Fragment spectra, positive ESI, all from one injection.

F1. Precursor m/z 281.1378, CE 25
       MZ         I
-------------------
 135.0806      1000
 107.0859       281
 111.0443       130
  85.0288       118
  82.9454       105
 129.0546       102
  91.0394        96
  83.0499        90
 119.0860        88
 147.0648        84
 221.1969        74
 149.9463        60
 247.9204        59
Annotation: The ion is C15H21O5+. Eluted at 1.3 min.
Ranked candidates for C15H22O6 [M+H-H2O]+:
  Cc1ccc(C2OC(CO)C(O)C(C(O)CO)O2)cc1C 9%
  Cc1ccc(C2OCC(O)C(C(O)C(O)CO)O2)c(C)c1 5%
  other 86%
Peaks:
  83.0499 C5H7O+ (C10H14O4 lost)
  85.0288 C4H5O2+ (C11H16O3 lost)
  91.0394 C3H7O3+ (C12H14O2 lost)
  107.0859 C8H11+ (C7H10O5 lost)
  111.0443 C6H7O2+ (C9H14O3 lost)
  119.0860 C9H11+ (C6H10O5 lost)
  129.0546 C6H9O3+ (C9H12O2 lost)
  135.0806 C9H11O+ (C6H10O4 lost)

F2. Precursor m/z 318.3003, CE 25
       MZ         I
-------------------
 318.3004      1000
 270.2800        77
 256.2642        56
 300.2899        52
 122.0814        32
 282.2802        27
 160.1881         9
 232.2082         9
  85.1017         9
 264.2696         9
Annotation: The ion is C18H40NO3+. Eluted at 1.5 min.
Peaks:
  85.1017 C6H13+
  122.0814 C4H12NO3+ (C14H28 lost)
  256.2642 C16H34NO+ (C2H6O2 lost)
  264.2696 C18H34N+ (3 H2O lost)
  270.2800 C17H36NO+ (CH4O2 lost)
  282.2802 C18H36NO+ (2 H2O lost)
  318.3004 precursor

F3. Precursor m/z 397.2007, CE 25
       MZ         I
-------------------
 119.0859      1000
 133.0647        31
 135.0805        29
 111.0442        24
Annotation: The ion is C24H29O5+. Eluted at 1.2 min.
Ranked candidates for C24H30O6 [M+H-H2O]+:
  Dimethyldibenzylidene sorbitol, Cc1ccc(C2OC3COC(c4ccc(C)c(C)c4)OC3C(C(O)CO)O2)cc1C 21%
  Cc1ccc(C)c(C2OC3COC(c4cc(C)ccc4C)OC3C(C(O)CO)O2)c1 7%
  other 72%
Peaks:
  119.0859 C9H11+

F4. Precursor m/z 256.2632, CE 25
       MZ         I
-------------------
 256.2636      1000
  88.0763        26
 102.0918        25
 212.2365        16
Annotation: The ion is C16H34NO+. Eluted at 1.5 min.
Ranked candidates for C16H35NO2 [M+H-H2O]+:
  Lauryldiethanolamine, CCCCCCCCCCCCN(CCO)CCO 22%
  other 78%
Peaks:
  88.0763 C4H10NO+ (C12H24 lost)
  102.0918 C5H12NO+ (C11H22 lost)
  256.2636 precursor

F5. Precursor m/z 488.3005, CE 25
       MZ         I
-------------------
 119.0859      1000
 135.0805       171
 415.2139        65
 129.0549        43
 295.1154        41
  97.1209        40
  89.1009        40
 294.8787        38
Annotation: The ion is C28H42NO6+. Eluted at 1.2 min.
Peaks:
  119.0859 C9H11+
  129.0549 C6H9O3+
  135.0805 C9H11O+
  415.2139 C24H31O6+ (C4H11N lost)

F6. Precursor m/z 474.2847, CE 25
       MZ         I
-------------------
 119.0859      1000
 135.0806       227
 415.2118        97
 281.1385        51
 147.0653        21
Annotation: The ion is C27H40NO6+. Eluted at 1.3 min.
Peaks:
  119.0859 C9H11+
  135.0806 C9H11O+

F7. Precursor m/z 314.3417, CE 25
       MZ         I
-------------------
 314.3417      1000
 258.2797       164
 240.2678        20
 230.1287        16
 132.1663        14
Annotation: The ion is C20H44NO+. Eluted at 1.5 min.
Ranked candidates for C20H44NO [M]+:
  tert-butyl-hydroxy-dioctylazanium, CCCCCCCC[N+](O)(CCCCCCCC)C(C)(C)C 23%
  other 77%
Peaks:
  258.2797 C16H36NO+ (C4H8 lost)
  314.3417 precursor

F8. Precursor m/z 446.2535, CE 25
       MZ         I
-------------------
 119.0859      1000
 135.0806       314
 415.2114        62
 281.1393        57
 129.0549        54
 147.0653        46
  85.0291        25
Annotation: Likely formula C25H32O6 ([M+NH4]+, ion C25H36NO6+). Eluted at 1.3 min.
Ranked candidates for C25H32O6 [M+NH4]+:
  Cc1ccc(C2OC(C(O)CO)C3OC(c4ccc(C)c(C)c4)OC(C)C3O2)cc1C 13%
  Cc1ccc(C2OC3COC(c4ccc(C(C)C)cc4)OC3C(C(O)CO)O2)cc1C 9%
  Cc1ccc(C2OCC3OC(c4ccc(C(C)C)cc4)OC(C(O)CO)C3O2)cc1C 5%
  other 73%
Peaks:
  119.0859 C9H11+
  129.0549 C6H9O3+
  135.0806 C9H11O+
  147.0653 C6H11O4+
  281.1393 C15H21O5+ (C10H15NO lost)

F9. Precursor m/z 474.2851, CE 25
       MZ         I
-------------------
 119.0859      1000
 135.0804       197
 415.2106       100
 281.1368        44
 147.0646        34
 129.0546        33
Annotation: The ion is C27H40NO6+. Eluted at 1.4 min.
Peaks:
  119.0859 C9H11+
  135.0804 C9H11O+

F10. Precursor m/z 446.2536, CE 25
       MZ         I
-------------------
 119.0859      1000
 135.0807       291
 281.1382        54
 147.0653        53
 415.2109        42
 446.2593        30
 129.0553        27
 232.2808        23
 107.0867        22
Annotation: Likely formula C25H32O6 ([M+NH4]+, ion C25H36NO6+). Eluted at 1.4 min.
Ranked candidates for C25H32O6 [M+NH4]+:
  Cc1ccc(C2OC(C(O)CO)C3OC(c4ccc(C)c(C)c4)OC(C)C3O2)cc1C 13%
  Cc1ccc(C2OC3COC(c4ccc(C(C)C)cc4)OC3C(C(O)CO)O2)cc1C 9%
  Cc1ccc(C2OCC3OC(c4ccc(C(C)C)cc4)OC(C(O)CO)C3O2)cc1C 5%
  other 73%
Peaks:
  119.0859 C9H11+
  135.0807 C9H11O+
  147.0653 C6H11O4+
  446.2593 precursor

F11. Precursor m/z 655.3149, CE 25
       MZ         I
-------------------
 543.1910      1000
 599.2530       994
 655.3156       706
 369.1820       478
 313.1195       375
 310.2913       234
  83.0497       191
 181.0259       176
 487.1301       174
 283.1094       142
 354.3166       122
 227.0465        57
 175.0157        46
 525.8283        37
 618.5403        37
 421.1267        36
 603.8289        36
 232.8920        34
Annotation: Unknown. Eluted at 1.3 min.

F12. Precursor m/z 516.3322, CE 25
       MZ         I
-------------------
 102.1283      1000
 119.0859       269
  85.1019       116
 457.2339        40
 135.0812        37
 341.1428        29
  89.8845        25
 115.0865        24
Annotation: Precursor ion composition C30H46NO6+; no structure assigned. Eluted at 1.5 min.
Peaks:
  85.1019 C6H13+
  102.1283 C6H16N+
  119.0859 C9H11+

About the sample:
Mass spectrometer: Thermo Q Exactive Orbitrap
Method: positive ion mode
Run type: pooled QC
Sample metadata: material: Renal cancer cells (RCC4); sample source: Renal cancer cells (RCC4) Factor Value[Ion; chromatography: Reversed phase; ACQUITY UPLC CSH C18 (150 x 2.1mm,1.7um)
Study: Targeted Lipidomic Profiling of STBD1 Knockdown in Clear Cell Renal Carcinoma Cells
